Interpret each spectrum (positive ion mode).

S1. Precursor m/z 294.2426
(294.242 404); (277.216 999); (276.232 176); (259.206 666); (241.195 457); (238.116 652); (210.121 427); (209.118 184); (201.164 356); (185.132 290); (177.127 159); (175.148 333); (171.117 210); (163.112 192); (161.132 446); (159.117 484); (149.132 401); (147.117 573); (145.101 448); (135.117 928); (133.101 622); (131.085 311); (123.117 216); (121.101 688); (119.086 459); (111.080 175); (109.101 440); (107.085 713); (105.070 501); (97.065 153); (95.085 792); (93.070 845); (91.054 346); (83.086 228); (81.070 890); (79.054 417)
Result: Composition C18H32NO2+; not identified further. Elutes at 559 s.
Fragment ions: m/z 79.054 C6H7+ | m/z 81.070 C6H9+ | m/z 83.086 C6H11+ | m/z 91.054 C7H7+ | m/z 93.070 C7H9+ | m/z 95.085 C7H11+ | m/z 97.065 C6H9O+ | m/z 105.070 C8H9+ | m/z 107.085 C8H11+ | m/z 109.101 C8H13+ | m/z 111.080 C7H11O+ | m/z 119.086 C9H11+ | m/z 121.101 C9H13+ | m/z 123.117 C9H15+ | m/z 131.085 C10H11+ | m/z 133.101 C10H13+ | m/z 135.117 C10H15+ | m/z 145.101 C11H13+ | m/z 147.117 C11H15+ | m/z 149.132 C11H17+ | m/z 159.117 C12H15+ | m/z 161.132 C12H17+ | m/z 163.112 C11H15O+ | m/z 175.148 C13H19+ | m/z 177.127 C12H17O+ | m/z 201.164 C15H21+ | m/z 241.195 C18H25+ | m/z 259.206 C18H27O+ | m/z 276.232 C18H30NO+ | m/z 277.216 C18H29O2+ | m/z 294.242 C18H32NO2+ (precursor)

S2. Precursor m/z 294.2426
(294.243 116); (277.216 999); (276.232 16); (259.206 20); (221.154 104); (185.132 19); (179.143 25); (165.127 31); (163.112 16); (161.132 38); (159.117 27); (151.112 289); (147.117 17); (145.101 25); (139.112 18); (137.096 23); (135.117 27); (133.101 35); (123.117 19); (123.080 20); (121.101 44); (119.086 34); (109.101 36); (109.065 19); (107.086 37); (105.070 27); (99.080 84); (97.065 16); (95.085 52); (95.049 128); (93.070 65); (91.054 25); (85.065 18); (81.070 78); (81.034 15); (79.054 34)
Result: Composition C18H32NO2+; not identified further. Elutes at 569 s.
Fragment ions: m/z 81.070 C6H9+ | m/z 93.070 C7H9+ | m/z 95.049 C6H7O+ | m/z 95.085 C7H11+ | m/z 99.080 C6H11O+ | m/z 121.101 C9H13+ | m/z 151.112 C10H15O+ | m/z 221.154 C14H21O2+ | m/z 277.216 C18H29O2+ | m/z 294.243 C18H32NO2+ (precursor)

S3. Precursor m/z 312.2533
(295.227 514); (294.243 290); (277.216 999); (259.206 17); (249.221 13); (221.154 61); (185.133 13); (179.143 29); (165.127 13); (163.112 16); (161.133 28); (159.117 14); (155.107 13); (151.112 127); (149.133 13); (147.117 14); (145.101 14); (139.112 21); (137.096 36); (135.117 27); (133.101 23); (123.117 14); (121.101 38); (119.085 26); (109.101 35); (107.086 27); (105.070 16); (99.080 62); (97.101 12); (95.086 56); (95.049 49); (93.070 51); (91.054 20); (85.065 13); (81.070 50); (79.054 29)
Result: Composition C18H34NO3+; not identified further. Elutes at 573 s.
Fragment ions: m/z 81.070 C6H9+ | m/z 93.070 C7H9+ | m/z 95.049 C6H7O+ | m/z 95.086 C7H11+ | m/z 99.080 C6H11O+ | m/z 151.112 C10H15O+ | m/z 277.216 C18H29O2+ | m/z 294.243 C18H32NO2+ | m/z 295.227 C18H31O3+

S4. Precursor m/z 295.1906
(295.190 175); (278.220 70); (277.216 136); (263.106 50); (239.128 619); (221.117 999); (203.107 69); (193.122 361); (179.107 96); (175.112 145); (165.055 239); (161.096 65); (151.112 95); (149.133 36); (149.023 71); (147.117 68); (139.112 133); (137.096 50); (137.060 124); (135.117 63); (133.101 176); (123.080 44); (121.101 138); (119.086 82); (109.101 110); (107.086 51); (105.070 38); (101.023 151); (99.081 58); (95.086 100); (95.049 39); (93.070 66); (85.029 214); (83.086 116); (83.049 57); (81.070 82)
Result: Composition C17H27O4+; not identified further. Elutes at 575 s.
Fragment ions: m/z 81.070 C6H9+ | m/z 83.049 C5H7O+ | m/z 83.086 C6H11+ | m/z 85.029 C4H5O2+ | m/z 93.070 C7H9+ | m/z 95.086 C7H11+ | m/z 99.081 C6H11O+ | m/z 101.023 C4H5O3+ | m/z 107.086 C8H11+ | m/z 109.101 C8H13+ | m/z 119.086 C9H11+ | m/z 121.101 C9H13+ | m/z 123.080 C8H11O+ | m/z 133.101 C10H13+ | m/z 135.117 C10H15+ | m/z 137.060 C8H9O2+ | m/z 137.096 C9H13O+ | m/z 139.112 C9H15O+ | m/z 147.117 C11H15+ | m/z 149.023 C8H5O3+ | m/z 151.112 C10H15O+ | m/z 161.096 C11H13O+ | m/z 165.055 C9H9O3+ | m/z 175.112 C12H15O+ | m/z 179.107 C11H15O2+ | m/z 193.122 C12H17O2+ | m/z 221.117 C13H17O3+ | m/z 239.128 C13H19O4+ | m/z 295.190 C17H27O4+ (precursor)

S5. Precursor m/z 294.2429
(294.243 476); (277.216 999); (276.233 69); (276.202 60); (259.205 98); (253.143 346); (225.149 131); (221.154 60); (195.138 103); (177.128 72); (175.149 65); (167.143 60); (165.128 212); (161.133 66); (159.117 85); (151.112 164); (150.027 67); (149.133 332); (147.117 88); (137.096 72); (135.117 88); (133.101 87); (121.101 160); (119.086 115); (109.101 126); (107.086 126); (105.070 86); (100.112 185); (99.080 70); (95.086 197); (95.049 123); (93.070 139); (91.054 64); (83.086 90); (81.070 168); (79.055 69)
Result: Composition C18H32NO2+; not identified further. Elutes at 575 s.
Fragment ions: m/z 79.055 C6H7+ | m/z 81.070 C6H9+ | m/z 83.086 C6H11+ | m/z 91.054 C7H7+ | m/z 93.070 C7H9+ | m/z 95.049 C6H7O+ | m/z 95.086 C7H11+ | m/z 99.080 C6H11O+ | m/z 105.070 C8H9+ | m/z 107.086 C8H11+ | m/z 109.101 C8H13+ | m/z 119.086 C9H11+ | m/z 121.101 C9H13+ | m/z 133.101 C10H13+ | m/z 135.117 C10H15+ | m/z 137.096 C9H13O+ | m/z 147.117 C11H15+ | m/z 149.133 C11H17+ | m/z 151.112 C10H15O+ | m/z 159.117 C12H15+ | m/z 161.133 C12H17+ | m/z 165.128 C11H17O+ | m/z 167.143 C11H19O+ | m/z 175.149 C13H19+ | m/z 177.128 C12H17O+ | m/z 195.138 C12H19O2+ | m/z 221.154 C14H21O2+ | m/z 259.205 C18H27O+ | m/z 276.233 C18H30NO+ | m/z 277.216 C18H29O2+ | m/z 294.243 C18H32NO2+ (precursor)

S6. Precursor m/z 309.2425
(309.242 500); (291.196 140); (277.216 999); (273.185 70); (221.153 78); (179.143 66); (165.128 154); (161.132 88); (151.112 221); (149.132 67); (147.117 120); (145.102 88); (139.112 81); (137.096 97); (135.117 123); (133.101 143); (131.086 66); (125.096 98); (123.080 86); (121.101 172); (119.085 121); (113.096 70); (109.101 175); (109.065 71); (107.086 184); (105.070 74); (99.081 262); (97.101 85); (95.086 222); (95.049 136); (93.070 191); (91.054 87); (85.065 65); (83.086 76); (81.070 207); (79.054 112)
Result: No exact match. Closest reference: FA 18:3;O ([M+H]+ 295.2268), shifted by +14.0157 (+CH2). So [M+H]+ of C19H32O3. The link is tentative. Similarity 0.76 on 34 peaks. Elutes at 577 s.
Fragment ions: m/z 79.054 C6H7+ | m/z 81.070 C6H9+ | m/z 83.086 C6H11+ | m/z 85.065 C5H9O+ | m/z 91.054 C7H7+ | m/z 93.070 C7H9+ | m/z 95.049 C6H7O+ | m/z 95.086 C7H11+ | m/z 97.101 C7H13+ | m/z 99.081 C6H11O+ | m/z 105.070 C8H9+ | m/z 107.086 C8H11+ | m/z 109.065 C7H9O+ | m/z 109.101 C8H13+ | m/z 113.096 C7H13O+ | m/z 119.085 C9H11+ | m/z 121.101 C9H13+ | m/z 123.080 C8H11O+ | m/z 125.096 C8H13O+ | m/z 131.086 C10H11+ | m/z 133.101 C10H13+ | m/z 135.117 C10H15+ | m/z 137.096 C9H13O+ | m/z 139.112 C9H15O+ | m/z 145.102 C11H13+ | m/z 147.117 C11H15+ | m/z 149.132 C11H17+ | m/z 151.112 C10H15O+ | m/z 161.132 C12H17+ | m/z 165.128 C11H17O+ | m/z 179.143 C12H19O+ | m/z 277.216 C18H29O2+ | m/z 309.242 C19H33O3+ (precursor)

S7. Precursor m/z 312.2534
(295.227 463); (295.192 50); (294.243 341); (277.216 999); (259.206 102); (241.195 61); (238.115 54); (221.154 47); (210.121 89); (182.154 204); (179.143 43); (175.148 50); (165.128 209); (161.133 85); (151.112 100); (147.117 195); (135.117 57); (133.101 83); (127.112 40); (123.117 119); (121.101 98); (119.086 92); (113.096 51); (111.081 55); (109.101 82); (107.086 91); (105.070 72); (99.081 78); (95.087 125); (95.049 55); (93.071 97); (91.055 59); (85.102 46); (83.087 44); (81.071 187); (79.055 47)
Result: Composition C18H34NO3+; not identified further. Elutes at 579 s.
Fragment ions: m/z 95.049 C6H7O+ | m/z 99.081 C6H11O+ | m/z 105.070 C8H9+ | m/z 107.086 C8H11+ | m/z 109.101 C8H13+ | m/z 111.081 C7H11O+ | m/z 113.096 C7H13O+ | m/z 119.086 C9H11+ | m/z 121.101 C9H13+ | m/z 123.117 C9H15+ | m/z 127.112 C8H15O+ | m/z 133.101 C10H13+ | m/z 135.117 C10H15+ | m/z 147.117 C11H15+ | m/z 151.112 C10H15O+ | m/z 161.133 C12H17+ | m/z 165.128 C11H17O+ | m/z 179.143 C12H19O+ | m/z 182.154 C11H20NO+ | m/z 241.195 C18H25+ | m/z 259.206 C18H27O+ | m/z 277.216 C18H29O2+ | m/z 294.243 C18H32NO2+ | m/z 295.227 C18H31O3+

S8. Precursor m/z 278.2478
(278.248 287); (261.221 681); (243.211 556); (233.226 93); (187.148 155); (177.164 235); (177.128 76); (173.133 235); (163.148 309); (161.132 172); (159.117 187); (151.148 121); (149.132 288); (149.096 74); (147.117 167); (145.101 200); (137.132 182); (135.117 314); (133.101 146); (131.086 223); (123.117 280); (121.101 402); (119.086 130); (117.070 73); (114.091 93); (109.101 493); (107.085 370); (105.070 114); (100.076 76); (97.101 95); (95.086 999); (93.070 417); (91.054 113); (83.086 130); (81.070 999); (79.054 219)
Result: Composition C18H32NO+; not identified further. Elutes at 587 s.
Fragment ions: m/z 79.054 C6H7+ | m/z 81.070 C6H9+ | m/z 83.086 C6H11+ | m/z 91.054 C7H7+ | m/z 93.070 C7H9+ | m/z 95.086 C7H11+ | m/z 97.101 C7H13+ | m/z 100.076 C5H10NO+ | m/z 105.070 C8H9+ | m/z 107.085 C8H11+ | m/z 109.101 C8H13+ | m/z 114.091 C6H12NO+ | m/z 117.070 C9H9+ | m/z 119.086 C9H11+ | m/z 121.101 C9H13+ | m/z 123.117 C9H15+ | m/z 131.086 C10H11+ | m/z 133.101 C10H13+ | m/z 135.117 C10H15+ | m/z 137.132 C10H17+ | m/z 145.101 C11H13+ | m/z 147.117 C11H15+ | m/z 149.096 C10H13O+ | m/z 149.132 C11H17+ | m/z 151.148 C11H19+ | m/z 161.132 C12H17+ | m/z 163.148 C12H19+ | m/z 177.128 C12H17O+ | m/z 177.164 C13H21+ | m/z 233.226 C17H29+ | m/z 243.211 C18H27+ | m/z 261.221 C18H29O+ | m/z 278.248 C18H32NO+ (precursor)

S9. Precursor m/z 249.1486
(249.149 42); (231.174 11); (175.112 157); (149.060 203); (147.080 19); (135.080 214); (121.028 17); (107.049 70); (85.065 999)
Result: Composition C15H21O3+; not identified further. Elutes at 588 s.
Fragment ions: m/z 85.065 C5H9O+ | m/z 107.049 C7H7O+ | m/z 135.080 C9H11O+ | m/z 149.060 C9H9O2+ | m/z 175.112 C12H15O+ | m/z 249.149 C15H21O3+ (precursor)

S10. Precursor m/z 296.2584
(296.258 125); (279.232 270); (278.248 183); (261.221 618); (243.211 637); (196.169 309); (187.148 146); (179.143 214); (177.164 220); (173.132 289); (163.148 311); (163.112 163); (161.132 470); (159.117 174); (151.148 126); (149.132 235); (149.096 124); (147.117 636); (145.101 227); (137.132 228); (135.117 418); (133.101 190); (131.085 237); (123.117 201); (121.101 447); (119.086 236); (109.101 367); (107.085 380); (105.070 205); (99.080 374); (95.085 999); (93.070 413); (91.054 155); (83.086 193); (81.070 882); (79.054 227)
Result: Composition C18H34NO2+; not identified further. Elutes at 588 s.
Fragment ions: m/z 79.054 C6H7+ | m/z 81.070 C6H9+ | m/z 83.086 C6H11+ | m/z 91.054 C7H7+ | m/z 93.070 C7H9+ | m/z 95.085 C7H11+ | m/z 99.080 C6H11O+ | m/z 105.070 C8H9+ | m/z 107.085 C8H11+ | m/z 109.101 C8H13+ | m/z 119.086 C9H11+ | m/z 121.101 C9H13+ | m/z 123.117 C9H15+ | m/z 131.085 C10H11+ | m/z 133.101 C10H13+ | m/z 135.117 C10H15+ | m/z 137.132 C10H17+ | m/z 145.101 C11H13+ | m/z 147.117 C11H15+ | m/z 149.096 C10H13O+ | m/z 149.132 C11H17+ | m/z 151.148 C11H19+ | m/z 159.117 C12H15+ | m/z 161.132 C12H17+ | m/z 163.148 C12H19+ | m/z 177.164 C13H21+ | m/z 179.143 C12H19O+ | m/z 196.169 C12H22NO+ | m/z 243.211 C18H27+ | m/z 261.221 C18H29O+ | m/z 278.248 C18H32NO+ | m/z 279.232 C18H31O2+ | m/z 296.258 C18H34NO2+ (precursor)

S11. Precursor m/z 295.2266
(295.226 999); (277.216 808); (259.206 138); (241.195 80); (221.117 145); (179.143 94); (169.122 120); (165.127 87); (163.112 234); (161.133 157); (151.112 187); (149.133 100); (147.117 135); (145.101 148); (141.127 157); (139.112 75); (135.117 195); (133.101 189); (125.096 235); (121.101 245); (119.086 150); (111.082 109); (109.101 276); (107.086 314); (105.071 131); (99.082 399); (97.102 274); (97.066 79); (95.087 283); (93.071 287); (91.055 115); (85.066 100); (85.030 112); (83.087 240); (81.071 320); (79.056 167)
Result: Composition C18H31O3+; not identified further. Elutes at 592 s.
Fragment ions: m/z 107.086 C8H11+ | m/z 109.101 C8H13+ | m/z 119.086 C9H11+ | m/z 121.101 C9H13+ | m/z 125.096 C8H13O+ | m/z 133.101 C10H13+ | m/z 135.117 C10H15+ | m/z 139.112 C9H15O+ | m/z 141.127 C9H17O+ | m/z 145.101 C11H13+ | m/z 147.117 C11H15+ | m/z 149.133 C11H17+ | m/z 151.112 C10H15O+ | m/z 161.133 C12H17+ | m/z 163.112 C11H15O+ | m/z 165.127 C11H17O+ | m/z 169.122 C10H17O2+ | m/z 179.143 C12H19O+ | m/z 241.195 C18H25+ | m/z 259.206 C18H27O+ | m/z 277.216 C18H29O2+ | m/z 295.226 C18H31O3+ (precursor)

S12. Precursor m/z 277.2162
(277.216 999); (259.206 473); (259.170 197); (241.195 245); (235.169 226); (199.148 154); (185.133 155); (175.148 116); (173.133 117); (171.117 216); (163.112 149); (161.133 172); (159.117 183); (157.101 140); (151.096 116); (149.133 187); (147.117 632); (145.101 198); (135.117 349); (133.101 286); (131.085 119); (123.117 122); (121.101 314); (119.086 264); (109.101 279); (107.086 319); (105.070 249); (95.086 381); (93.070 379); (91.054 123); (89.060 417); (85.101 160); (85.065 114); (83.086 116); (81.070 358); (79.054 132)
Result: Composition C18H29O2+; not identified further. Co-elutes with S11, which gives this ion as a fragment: possibly formed in the source. Elutes at 595 s.
Fragment ions: m/z 79.054 C6H7+ | m/z 81.070 C6H9+ | m/z 83.086 C6H11+ | m/z 85.065 C5H9O+ | m/z 85.101 C6H13+ | m/z 91.054 C7H7+ | m/z 93.070 C7H9+ | m/z 95.086 C7H11+ | m/z 105.070 C8H9+ | m/z 107.086 C8H11+ | m/z 109.101 C8H13+ | m/z 119.086 C9H11+ | m/z 121.101 C9H13+ | m/z 123.117 C9H15+ | m/z 131.085 C10H11+ | m/z 133.101 C10H13+ | m/z 135.117 C10H15+ | m/z 145.101 C11H13+ | m/z 147.117 C11H15+ | m/z 149.133 C11H17+ | m/z 159.117 C12H15+ | m/z 161.133 C12H17+ | m/z 163.112 C11H15O+ | m/z 173.133 C13H17+ | m/z 175.148 C13H19+ | m/z 199.148 C15H19+ | m/z 235.169 C15H23O2+ | m/z 241.195 C18H25+ | m/z 259.206 C18H27O+ | m/z 277.216 C18H29O2+ (precursor)

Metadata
Source given for the study: environmental samples
Mass spectrometer: Q Exactive
Study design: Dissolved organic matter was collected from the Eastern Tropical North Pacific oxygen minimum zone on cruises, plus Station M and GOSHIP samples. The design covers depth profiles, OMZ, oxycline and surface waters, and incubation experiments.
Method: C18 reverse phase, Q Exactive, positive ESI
Extract: solid phase extraction (PPL), methanol
Material: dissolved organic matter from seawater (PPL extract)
Project: Lab ETNP 2017 and 2018
Repository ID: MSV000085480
